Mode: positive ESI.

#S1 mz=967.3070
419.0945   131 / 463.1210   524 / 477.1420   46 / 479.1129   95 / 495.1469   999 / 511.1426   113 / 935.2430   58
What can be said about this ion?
Unknown. Retention time: 4.2 min.

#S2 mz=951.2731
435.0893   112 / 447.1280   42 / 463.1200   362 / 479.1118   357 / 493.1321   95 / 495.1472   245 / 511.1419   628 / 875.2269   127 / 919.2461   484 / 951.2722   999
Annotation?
No confident match or formula. Retention time: 4.3 min.

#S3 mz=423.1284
69.0342   486 [C4H5O+] / 97.0288   47 [C5H5O2+] / 99.0444   192 [C5H7O2+] / 147.0439   163 [C9H7O2+] / 163.0389   999 / 325.0917   66 [C15H17O8+ (loss of C5H6O2)] / 423.1269   37 [C20H23O10+ (precursor)]
What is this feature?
Composition C20H23O10+; not identified further. Retention time: 4.3 min.

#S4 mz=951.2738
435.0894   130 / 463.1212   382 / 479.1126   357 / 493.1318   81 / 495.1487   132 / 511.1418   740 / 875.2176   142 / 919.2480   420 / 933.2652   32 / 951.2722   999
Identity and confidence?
No annotation. Retention time: 4.3 min.

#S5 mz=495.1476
163.0390   15 / 171.0627   63 [C6H12NaO4+] / 347.0733   130 [C15H16NaO8+] / 419.0945   116 [C18H20NaO10+ (loss of C3H8O2)] / 433.1477   24 [C20H26NaO9+ (loss of CH2O3)] / 434.1168   18 / 449.1419   52 [C20H26NaO10+ (loss of CH2O2)] / 463.1207   257 [C20H24NaO11+ (loss of CH4O)] / 477.1361   127 [C21H26NaO11+ (loss of H2O)] / 495.1470   999 [C21H28NaO12+ (precursor)]
What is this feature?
Tentative composition C21H28NaO12+. Possibly an in-source product of S2. Retention time: 4.3 min.

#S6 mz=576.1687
202.0472   35 [C9H9NNaO3+] / 220.0574   57 [C9H11NNaO4+] / 234.0735   306 [C10H13NNaO4+] / 234.0971   19 / 347.0728   22 / 365.0841   149 [C15H18NaO9+] / 544.1423   605 [C24H27NNaO12+ (loss of CH4O)] / 576.1678   999 [C25H31NNaO13+ (precursor)]
Annotation?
C25H31NNaO13+; most likely C25H31NO13 as [M+Na]+. No structure assigned. Retention time: 4.4 min.

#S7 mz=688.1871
139.0388   152 [C7H7O3+] / 251.0703   161 [C16H11O3+] / 269.0807   179 [C16H13O4+] / 279.0649   143 [C17H11O4+] / 295.0596   811 [C17H11O5+] / 297.0755   461 [C17H13O5+] / 323.0545   780 [C18H11O6+] / 325.0703   999 [C18H13O6+] / 341.0652   250 [C18H13O7+] / 497.1066   333 [C25H21O11+]
Annotation?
C32H34NO16+; most likely C32H30O16 as [M+NH4]+. No structure assigned. Retention time: 4.5 min.

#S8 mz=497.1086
249.0543   136 [C16H9O3+] / 251.0701   180 [C16H11O3+] / 255.0649   421 [C15H11O4+] / 277.0489   164 [C17H9O4+] / 279.0650   149 [C17H11O4+] / 295.0599   573 [C17H11O5+] / 297.0756   420 [C17H13O5+] / 323.0548   277 [C18H11O6+] / 325.0703   999 [C18H13O6+] / 341.0653   189 [C18H13O7+]
Which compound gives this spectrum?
Composition C25H21O11+; not identified further. Retention time: 4.5 min.

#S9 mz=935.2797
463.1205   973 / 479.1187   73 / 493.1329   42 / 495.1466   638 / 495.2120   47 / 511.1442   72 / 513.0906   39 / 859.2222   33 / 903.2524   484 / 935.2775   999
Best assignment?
Unassigned. Retention time: 4.5 min.

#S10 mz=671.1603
139.0387   182 [C7H7O3+] / 251.0699   198 [C16H11O3+] / 255.0647   206 [C15H11O4+] / 269.0809   152 [C16H13O4+] / 279.0652   199 [C17H11O4+] / 295.0597   999 [C17H11O5+] / 297.0754   394 [C17H13O5+] / 323.0547   670 [C18H11O6+] / 325.0703   741 [C18H13O6+] / 341.0647   155 [C18H13O7+]
Which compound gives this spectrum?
C32H31O16+; most likely C32H30O16 as [M+H]+. No structure assigned. Retention time: 4.5 min.

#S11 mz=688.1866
139.0391   195 [C7H7O3+] / 251.0701   99 [C16H11O3+] / 269.0800   216 [C16H13O4+] / 295.0592   749 [C17H11O5+] / 297.0759   422 [C17H13O5+] / 323.0544   869 [C18H11O6+] / 325.0698   999 [C18H13O6+] / 341.0637   215 / 479.0982   153 [C25H19O10+] / 497.1060   368 [C25H21O11+]
What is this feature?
C32H34NO16+; most likely C32H30O16 as [M+NH4]+. No structure assigned. Retention time: 4.5 min.

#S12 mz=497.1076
139.0390   120 [C7H7O3+] / 251.0696   172 [C16H11O3+] / 255.0647   413 [C15H11O4+] / 277.0492   152 [C17H9O4+] / 279.0658   125 [C17H11O4+] / 295.0601   547 [C17H11O5+] / 297.0754   445 [C17H13O5+] / 323.0549   302 [C18H11O6+] / 325.0703   999 [C18H13O6+] / 341.0648   196 [C18H13O7+]
Best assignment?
Composition C25H21O11+; not identified further. Retention time: 4.5 min.

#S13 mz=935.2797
163.0383   56 / 463.1204   883 / 479.1142   60 / 495.1468   708 / 511.1458   74 / 513.0873   42 / 607.9516   38 / 747.2068   43 / 903.2525   629 [C40H48NaO22+ (loss of CH4O)] / 935.2756   999 [C41H52NaO23+ (precursor)]
What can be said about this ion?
C41H52NaO23+; most likely C41H52O23 as [M+Na]+. No structure assigned. This ion alone may not settle the call. Retention time: 4.5 min.

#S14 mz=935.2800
163.0392   48 / 463.1206   888 [C20H24NaO11+] / 463.1836   46 [C20H31O12+] / 477.1370   33 / 479.1131   67 / 495.1466   726 / 511.1466   96 / 513.0909   41 / 903.2513   558 [C40H48NaO22+ (loss of CH4O)] / 935.2777   999 [C41H52NaO23+ (precursor)]
Which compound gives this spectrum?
C41H52NaO23+; most likely C41H52O23 as [M+Na]+. No structure assigned. This ion alone may not settle the call. Retention time: 4.5 min.

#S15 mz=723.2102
283.0788   117 [C11H16NaO7+] / 419.0968   46 / 424.2622   35 / 463.1208   999 [C20H24NaO11+] / 539.7251   35 / 723.2092   963 [C31H40NaO18+ (precursor)]
Best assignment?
Composition C31H40NaO18+; not identified further. Retention time: 4.5 min.

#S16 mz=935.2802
447.1242   51 [C29H19O5+] / 463.1206   982 [C20H24NaO11+] / 463.1837   57 [C20H31O12+] / 479.1165   66 / 495.1467   799 / 505.7222   38 / 511.1451   104 / 747.1409   39 / 903.2514   557 [C40H48NaO22+ (loss of CH4O)] / 935.2762   999 [C41H52NaO23+ (precursor)]
What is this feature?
C41H52NaO23+; most likely C41H52O23 as [M+Na]+. No structure assigned. This ion alone may not settle the call. Retention time: 4.6 min.

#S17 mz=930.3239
147.0440   172 [C9H7O2+] / 163.0389   999 / 243.0867   38 / 309.0968   61 [C15H17O7+] / 325.0913   132 [C15H17O8+] / 405.1181   32 / 423.1275   45 [C20H23O10+]
Which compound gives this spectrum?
C41H56NO23+; most likely C41H52O23 as [M+NH4]+. No structure assigned. Retention time: 4.6 min.

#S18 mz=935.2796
447.1294   64 [C22H23O10+] / 463.1208   999 [C20H24NaO11+] / 477.1374   42 / 495.1472   820 [C21H28NaO12+] / 511.1454   77 / 747.1561   37 / 859.2247   52 [C38H44NaO21+ (loss of C3H8O2)] / 903.2501   401 [C40H48NaO22+ (loss of CH4O)] / 935.2769   923 [C41H52NaO23+ (precursor)]
Best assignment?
C41H52NaO23+; most likely C41H52O23 as [M+Na]+. No structure assigned. This ion alone may not settle the call. Retention time: 4.6 min.

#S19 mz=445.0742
127.0001   45 [C3H4NaO4+] / 163.0389   770 / 179.0313   114 [C7H8NaO4+] / 185.0210   295 [C9H6NaO3+] / 239.0524   37 / 319.0810   801 [C16H15O7+] / 341.0630   959 [C16H14NaO7+] / 359.0730   136 [C16H16NaO8+ (loss of C3H2O3)] / 401.0835   127 [C18H18NaO9+ (loss of CO2)] / 445.0735   999 [C19H18NaO11+ (precursor)]
Which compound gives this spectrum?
C19H18NaO11+; most likely C19H18O11 as [M+Na]+. No structure assigned. Class: Carboxylic acids and derivatives. Retention time: 4.6 min.

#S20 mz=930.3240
69.0342   30 / 99.0444   32 / 147.0441   209 [C9H7O2+] / 163.0389   999 / 309.0964   87 [C15H17O7+] / 325.0915   126 [C15H17O8+] / 405.1190   31 / 423.1293   51 [C20H23O10+]
Annotation?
C41H56NO23+; most likely C41H52O23 as [M+NH4]+. No structure assigned. Retention time: 4.6 min.

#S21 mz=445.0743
127.0004   180 [C3H4NaO4+] / 163.0389   639 / 185.0210   114 [C9H6NaO3+] / 203.0313   85 [C9H8NaO4+] / 239.0524   154 [C9H12NaO6+] / 319.0808   231 / 341.0630   486 [C16H14NaO7+] / 359.0735   147 [C16H16NaO8+ (loss of C3H2O3)] / 401.0842   158 [C18H18NaO9+ (loss of CO2)] / 445.0736   999 [C19H18NaO11+ (precursor)]
What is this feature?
C19H18NaO11+; most likely C19H18O11 as [M+Na]+. No structure assigned. Retention time: 4.6 min.

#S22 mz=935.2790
163.0396   42 / 419.0947   61 [C18H20NaO10+] / 447.1284   62 / 463.1210   999 [C20H24NaO11+] / 479.1106   49 / 495.1472   785 [C21H28NaO12+] / 511.1415   78 / 859.2253   50 [C38H44NaO21+ (loss of C3H8O2)] / 903.2517   400 [C40H48NaO22+ (loss of CH4O)] / 935.2796   800 [C41H52NaO23+ (precursor)]
What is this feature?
C41H52NaO23+; most likely C41H52O23 as [M+Na]+. No structure assigned. This ion alone may not settle the call. Retention time: 4.6 min.

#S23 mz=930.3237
69.0341   30 / 99.0443   32 / 147.0440   214 [C9H7O2+] / 163.0389   999 / 243.0855   36 / 309.0974   65 [C15H17O7+] / 325.0916   133 [C15H17O8+] / 423.1273   51 [C20H23O10+]
What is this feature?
C41H56NO23+; most likely C41H52O23 as [M+NH4]+. No structure assigned. Retention time: 4.6 min.

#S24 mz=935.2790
447.1259   68 [C20H24NaO10+] / 463.1207   999 [C20H24NaO11+] / 479.1164   65 / 495.1470   929 [C21H28NaO12+] / 511.1437   110 / 634.1701   34 / 859.2272   73 / 903.2509   410 [C40H48NaO22+ (loss of CH4O)] / 917.2526   37 / 935.2781   893 [C41H52NaO23+ (precursor)]
What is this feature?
C41H52NaO23+; most likely C41H52O23 as [M+Na]+. No structure assigned. This ion alone may not settle the call. Retention time: 4.6 min.

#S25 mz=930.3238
69.0341   32 / 147.0440   262 [C9H7O2+] / 163.0389   999 / 309.0965   93 [C15H17O7+] / 325.0916   132 [C15H17O8+] / 423.1274   54 [C20H23O10+]
What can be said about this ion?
C41H56NO23+; most likely C41H52O23 as [M+NH4]+. No structure assigned. Retention time: 4.6 min.

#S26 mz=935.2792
419.0958   50 / 447.1273   57 / 463.1208   999 [C20H24NaO11+] / 479.1173   88 / 495.1465   809 / 511.1419   178 / 859.2288   66 / 903.2490   427 / 935.2775   932 [C41H52NaO23+ (precursor)]
Which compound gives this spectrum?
C41H52NaO23+; most likely C41H52O23 as [M+Na]+. No structure assigned. This ion alone may not settle the call. Retention time: 4.6 min.

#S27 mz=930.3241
69.0341   36 / 147.0440   345 [C9H7O2+] / 163.0389   999 / 243.0865   35 / 309.0962   118 [C15H17O7+] / 325.0918   123 [C15H17O8+] / 423.1298   53 [C20H23O10+]
Best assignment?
C41H56NO23+; most likely C41H52O23 as [M+NH4]+. No structure assigned. Retention time: 4.7 min.

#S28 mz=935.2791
419.0954   90 [C18H20NaO10+] / 447.1270   138 / 463.1210   935 [C20H24NaO11+] / 479.1159   105 [C20H24NaO12+] / 495.1472   741 [C21H28NaO12+] / 511.1403   242 / 859.2243   134 [C38H44NaO21+ (loss of C3H8O2)] / 863.2019   53 / 903.2484   566 / 935.2781   999 [C41H52NaO23+ (precursor)]
Which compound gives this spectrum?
C41H52NaO23+; most likely C41H52O23 as [M+Na]+. No structure assigned. This ion alone may not settle the call. Retention time: 4.7 min.

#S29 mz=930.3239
69.0342   40 [C4H5O+] / 99.0444   33 / 147.0440   381 [C9H7O2+] / 163.0389   999 / 243.0863   36 / 309.0967   132 [C15H17O7+] / 325.0920   117 [C15H17O8+]
What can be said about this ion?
C41H56NO23+; most likely C41H52O23 as [M+NH4]+. No structure assigned. Retention time: 4.7 min.

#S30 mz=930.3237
99.0443   30 / 147.0440   285 [C9H7O2+] / 163.0389   999 / 309.0977   93 [C15H17O7+] / 325.0920   132 [C15H17O8+] / 423.1306   39
What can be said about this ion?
C41H56NO23+; most likely C41H52O23 as [M+NH4]+. No structure assigned. Retention time: 4.7 min.

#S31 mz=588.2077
69.0342   145 [C4H5O+] / 99.0444   89 [C5H7O2+] / 120.0809   168 [C8H10N+] / 163.0388   759 / 166.0863   999 [C9H12NO2+] / 216.1021   249 [C13H14NO2+] / 228.1021   143 [C14H14NO2+] / 246.1124   442 [C14H16NO3+] / 264.1225   449 [C14H18NO4+] / 325.0912   397 [C15H17O8+]
Which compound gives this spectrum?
Composition C29H34NO12+; not identified further. Retention time: 4.7 min.

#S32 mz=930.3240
69.0341   36 / 83.0498   33 / 99.0445   33 / 147.0440   309 [C9H7O2+] / 163.0389   999 / 309.0964   87 [C15H17O7+] / 325.0919   120 [C15H17O8+] / 405.1163   30 / 423.1310   30
What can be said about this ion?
C41H56NO23+; most likely C41H52O23 as [M+NH4]+. No structure assigned. Retention time: 4.7 min.

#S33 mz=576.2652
87.0446   36 / 97.0288   144 [C5H5O2+] / 115.0391   224 [C5H7O3+] / 160.0965   35 / 163.0389   999 / 171.1012   175 [C9H15O3+] / 181.0493   41 [C9H9O4+] / 325.0914   196 [C15H17O8+]
Which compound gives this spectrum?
C26H42NO13+; most likely C26H38O13 as [M+NH4]+. No structure assigned. Retention time: 4.7 min.

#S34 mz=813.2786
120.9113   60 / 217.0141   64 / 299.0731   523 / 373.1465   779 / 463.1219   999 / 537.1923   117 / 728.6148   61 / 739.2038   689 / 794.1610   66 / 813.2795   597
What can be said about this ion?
Unknown. Retention time: 4.7 min.

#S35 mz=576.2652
97.0288   109 [C5H5O2+] / 115.0392   221 [C5H7O3+] / 160.0967   31 / 163.0389   999 / 171.1012   194 [C9H15O3+] / 189.1128   34 / 325.0916   239 [C15H17O8+] / 439.1248   39 / 484.1808   37
What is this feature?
C26H42NO13+; most likely C26H38O13 as [M+NH4]+. No structure assigned. Retention time: 4.7 min.

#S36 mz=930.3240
81.0340   34 / 83.0497   35 / 99.0445   31 / 147.0439   308 [C9H7O2+] / 163.0389   999 / 309.0952   94 / 325.0914   116 [C15H17O8+]
What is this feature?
C41H56NO23+; most likely C41H52O23 as [M+NH4]+. No structure assigned. Retention time: 4.7 min.

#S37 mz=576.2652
87.0446   30 / 97.0288   142 [C5H5O2+] / 115.0392   212 [C5H7O3+] / 153.0910   31 / 160.0966   44 [C7H14NO3+] / 163.0389   999 / 171.1015   199 [C9H15O3+] / 325.0916   223 [C15H17O8+]
What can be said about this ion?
C26H42NO13+; most likely C26H38O13 as [M+NH4]+. No structure assigned. Retention time: 4.8 min.

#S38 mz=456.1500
84.0449   51 [C4H6NO+] / 96.0449   216 [C5H6NO+] / 97.0289   176 [C5H5O2+] / 114.0551   278 [C5H8NO2+] / 132.0656   913 [C5H10NO3+] / 144.0654   114 [C6H10NO3+] / 163.0390   999 / 181.0499   64 [C9H9O4+] / 258.0975   50 [C11H16NO6+] / 325.0914   317 [C15H17O8+]
Best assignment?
Composition C20H26NO11+; not identified further. Retention time: 4.8 min.

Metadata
Source: Dicksonia antarctica
Mass spectrometer: Orbitrap Fusion
Setting: botanical garden, adult live plants
Material: leaf
Data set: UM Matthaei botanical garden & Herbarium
Keywords: Plant peptides
